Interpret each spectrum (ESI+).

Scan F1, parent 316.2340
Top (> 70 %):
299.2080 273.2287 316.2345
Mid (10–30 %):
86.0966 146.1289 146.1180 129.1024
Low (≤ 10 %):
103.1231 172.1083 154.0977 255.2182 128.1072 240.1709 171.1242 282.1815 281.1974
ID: Ion formula probably C14H30N5O3+. Retention 717 s.
Peaks:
  86.0966: C5H12N+
  103.1231: C5H15N2+
  128.1072: C7H14NO+ loss of C7H16N4O2
  129.1024: C6H13N2O+ loss of C8H17N3O2
  146.1180: C7H16NO2+ loss of C7H14N4O
  146.1289: C6H16N3O+ loss of C8H14N2O2
  154.0977: C7H12N3O+ loss of C7H18N2O2
  171.1242: C7H15N4O+ loss of C7H15NO2
  172.1083: C7H14N3O2+ loss of C7H16N2O
  240.1709: C12H22N3O2+ loss of C2H8N2O
  255.2182: C13H27N4O+ loss of CH3NO2
  273.2287: C13H29N4O2+ loss of HNCO
  299.2080: C14H27N4O3+ loss of NH3
  316.2345: C14H30N5O3+ precursor

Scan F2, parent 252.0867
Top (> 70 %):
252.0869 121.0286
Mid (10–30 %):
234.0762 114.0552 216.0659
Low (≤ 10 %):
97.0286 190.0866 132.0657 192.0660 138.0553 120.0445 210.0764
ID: Ion C12H14NO5+, likely [M+H]+ of C12H13NO5; structure open. Retention 787 s.
Structure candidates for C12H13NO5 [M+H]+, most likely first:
  0.11 O=C(O)CC(O)C1COC(c2ccccc2O)=N1 (in silico)
  0.89 something else
Peaks:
  97.0286: C5H5O2+ loss of C7H9NO3
  114.0552: C5H8NO2+ loss of C7H6O3
  121.0286: C7H5O2+ loss of C5H9NO3
  132.0657: C5H10NO3+ loss of C7H4O2
  138.0553: C7H8NO2+ loss of C5H6O3
  190.0866: C11H12NO2+ loss of CH2O3
  192.0660: C10H10NO3+ loss of C2H4O2
  216.0659: C12H10NO3+ loss of 2 H2O
  234.0762: C12H12NO4+ loss of H2O
  252.0869: C12H14NO5+ precursor

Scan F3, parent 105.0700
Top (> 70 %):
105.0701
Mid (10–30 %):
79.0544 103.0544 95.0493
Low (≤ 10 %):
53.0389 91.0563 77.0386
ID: The ion is C8H9+. Retention 880 s.
Peaks:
  53.0389: C4H5+ loss of C4H4
  77.0386: C6H5+ loss of C2H4
  79.0544: C6H7+ loss of C2H2
  105.0701: C8H9+ precursor

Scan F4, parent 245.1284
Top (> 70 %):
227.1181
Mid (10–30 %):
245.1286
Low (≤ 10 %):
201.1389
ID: The ion is C14H17N2O2+. Retention 685 s.
Peaks:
  227.1181: C14H15N2O+ loss of H2O
  245.1286: C14H17N2O2+ precursor

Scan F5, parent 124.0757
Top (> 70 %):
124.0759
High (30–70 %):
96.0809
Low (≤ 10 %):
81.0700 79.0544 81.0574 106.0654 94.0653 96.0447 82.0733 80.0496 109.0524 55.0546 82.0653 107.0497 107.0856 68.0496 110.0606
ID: The ion is C7H10NO+. Retention 717 s.
Peaks:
  55.0546: C4H7+ loss of C3H3NO
  79.0544: C6H7+ loss of CH3NO
  80.0496: C5H6N+ loss of C2H4O
  81.0700: C6H9+ loss of HNCO
  82.0653: C5H8N+ loss of C2H2O
  94.0653: C6H8N+ loss of CH2O
  96.0447: C5H6NO+ loss of C2H4
  96.0809: C6H10N+ loss of CO
  106.0654: C7H8N+ loss of H2O
  124.0759: C7H10NO+ precursor

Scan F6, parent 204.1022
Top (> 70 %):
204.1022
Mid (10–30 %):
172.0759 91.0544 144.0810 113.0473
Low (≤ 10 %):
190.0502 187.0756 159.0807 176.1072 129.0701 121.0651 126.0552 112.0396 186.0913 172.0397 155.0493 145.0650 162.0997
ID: The ion is C12H14NO2+. Retention 884 s.
Peaks:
  91.0544: C7H7+ loss of C5H7NO2
  112.0396: C5H6NO2+ loss of C7H8
  121.0651: C8H9O+ loss of C4H5NO
  126.0552: C6H8NO2+ loss of C6H6
  129.0701: C10H9+ loss of C2H5NO2
  144.0810: C10H10N+ loss of C2H4O2
  145.0650: C10H9O+ loss of C2H5NO
  155.0493: C11H7O+ loss of CH7NO
  159.0807: C11H11O+ loss of CH3NO
  172.0759: C11H10NO+ loss of CH4O
  176.1072: C11H14NO+ loss of CO
  186.0913: C12H12NO+ loss of H2O
  187.0756: C12H11O2+ loss of NH3
  204.1022: C12H14NO2+ precursor

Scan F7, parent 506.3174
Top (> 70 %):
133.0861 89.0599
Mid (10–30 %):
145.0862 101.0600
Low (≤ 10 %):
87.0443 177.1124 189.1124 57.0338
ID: Ion C21H48NO12+, likely [M+NH4]+ of C21H44O12; structure open. Retention 720 s.
Structure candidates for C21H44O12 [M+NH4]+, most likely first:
  0.06 OCCOCCOCCOCCOCCOCC(O)COCCOCCOCCOCCO (in silico)
  0.06 OCCOCCOCCOCCOCCOCCOCC(O)COCCOCCOCCO (in silico)
  0.88 something else
Peaks:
  87.0443: C4H7O2+
  89.0599: C4H9O2+
  101.0600: C5H9O2+
  133.0861: C6H13O3+
  145.0862: C7H13O3+
  177.1124: C8H17O4+

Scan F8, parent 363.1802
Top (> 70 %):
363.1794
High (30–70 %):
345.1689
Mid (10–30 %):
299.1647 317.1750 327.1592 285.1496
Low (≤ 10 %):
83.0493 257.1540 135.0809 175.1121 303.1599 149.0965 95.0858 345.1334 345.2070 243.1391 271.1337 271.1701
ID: Ion C20H27O6+, likely [M+H]+ of C20H26O6; structure open. Retention 902 s.
Peaks:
  83.0493: C5H7O+
  95.0858: C7H11+
  135.0809: C9H11O+
  149.0965: C10H13O+
  175.1121: C12H15O+ loss of C8H12O5
  243.1391: C16H19O2+ loss of C4H8O4
  257.1540: C17H21O2+ loss of C3H6O4
  271.1337: C17H19O3+ loss of C3H8O3
  271.1701: C18H23O2+ loss of C2H4O4
  285.1496: C18H21O3+ loss of C2H6O3
  299.1647: C19H23O3+ loss of CH2O2 + H2O
  303.1599: C18H23O4+ loss of C2H4O2
  317.1750: C19H25O4+ loss of CH2O2
  327.1592: C20H23O4+ loss of 2 H2O
  345.1689: C20H25O5+ loss of H2O
  363.1794: C20H27O6+ precursor

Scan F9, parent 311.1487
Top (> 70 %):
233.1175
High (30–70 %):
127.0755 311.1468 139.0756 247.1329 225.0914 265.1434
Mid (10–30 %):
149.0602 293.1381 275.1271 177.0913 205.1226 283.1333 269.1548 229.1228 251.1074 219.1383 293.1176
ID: Ion C16H23O6+, likely [M+H]+ of C16H22O6; structure open. Retention 798 s.
Peaks:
  127.0755: C7H11O2+ loss of C9H12O4
  139.0756: C8H11O2+ loss of C8H12O4
  149.0602: C9H9O2+ loss of C7H14O4
  177.0913: C11H13O2+ loss of C5H10O4
  205.1226: C13H17O2+ loss of C3H6O4
  219.1383: C14H19O2+ loss of C2H4O4
  225.0914: C15H13O2+ loss of CH10O4
  229.1228: C15H17O2+ loss of CH6O4
  233.1175: C14H17O3+ loss of C2H6O3
  247.1329: C15H19O3+ loss of CH2O2 + H2O
  265.1434: C15H21O4+ loss of CH2O2
  293.1381: C16H21O5+ loss of H2O
  311.1468: C16H23O6+ precursor

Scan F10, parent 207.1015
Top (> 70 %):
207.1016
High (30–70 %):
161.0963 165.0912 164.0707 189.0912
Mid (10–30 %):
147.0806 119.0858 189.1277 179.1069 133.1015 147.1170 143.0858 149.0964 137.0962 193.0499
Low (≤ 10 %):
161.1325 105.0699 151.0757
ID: The ion is C12H15O3+. Retention 737 s.
Peaks:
  105.0699: C8H9+ loss of C4H6O3
  119.0858: C9H11+ loss of C3H4O3
  133.1015: C10H13+ loss of C2H2O3
  137.0962: C9H13O+ loss of C3H2O2
  143.0858: C11H11+ loss of CH2O2 + H2O
  147.0806: C10H11O+ loss of C2H4O2
  149.0964: C10H13O+ loss of C2H2O2
  151.0757: C9H11O2+ loss of C3H4O
  161.0963: C11H13O+ loss of CH2O2
  165.0912: C10H13O2+ loss of C2H2O
  179.1069: C11H15O2+ loss of CO
  189.0912: C12H13O2+ loss of H2O
  207.1016: C12H15O3+ precursor

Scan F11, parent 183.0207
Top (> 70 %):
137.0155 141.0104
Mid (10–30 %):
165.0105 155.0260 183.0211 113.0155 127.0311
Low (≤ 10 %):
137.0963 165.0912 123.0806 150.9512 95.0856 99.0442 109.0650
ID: Ion C9H8ClO2+, likely [M+H]+ of C9H7ClO2; structure open. Retention 690 s.
Peaks:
  99.0442: C5H7O2+ loss of C4HCl
  113.0155: C6H6Cl+ loss of C3H2O2
  127.0311: C7H8Cl+ loss of C2O2
  137.0155: C8H6Cl+ loss of CH2O2
  141.0104: C7H6ClO+ loss of C2H2O
  155.0260: C8H8ClO+ loss of CO
  165.0105: C9H6ClO+ loss of H2O
  183.0211: C9H8ClO2+ precursor

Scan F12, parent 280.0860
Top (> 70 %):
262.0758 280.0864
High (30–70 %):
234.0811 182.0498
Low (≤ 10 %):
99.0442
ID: Ion C11H14N5O2S+, likely [M+H]+ of C11H13N5O2S; structure open. Retention 880 s.
Structure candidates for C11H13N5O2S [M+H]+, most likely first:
  0.22 CSc1nc(NCC=C(C)C(=O)O)c2[nH]cnc2n1 (in silico)
  0.78 something else
Peaks:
  99.0442: C5H7O2+ loss of C6H7N5S
  182.0498: C6H8N5S+ loss of C5H6O2
  234.0811: C10H12N5S+ loss of CH2O2
  262.0758: C11H12N5OS+ loss of H2O
  280.0864: C11H14N5O2S+ precursor

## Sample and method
MS platform: Q Exactive HF
This injection: method: LC-HRMS Q Exactive HF, positive mode; material: river surface water; setting: river, Luxembourg monitoring; extract: solid-phase extraction (HLB disk), acetonitrile/water 10:90
Title: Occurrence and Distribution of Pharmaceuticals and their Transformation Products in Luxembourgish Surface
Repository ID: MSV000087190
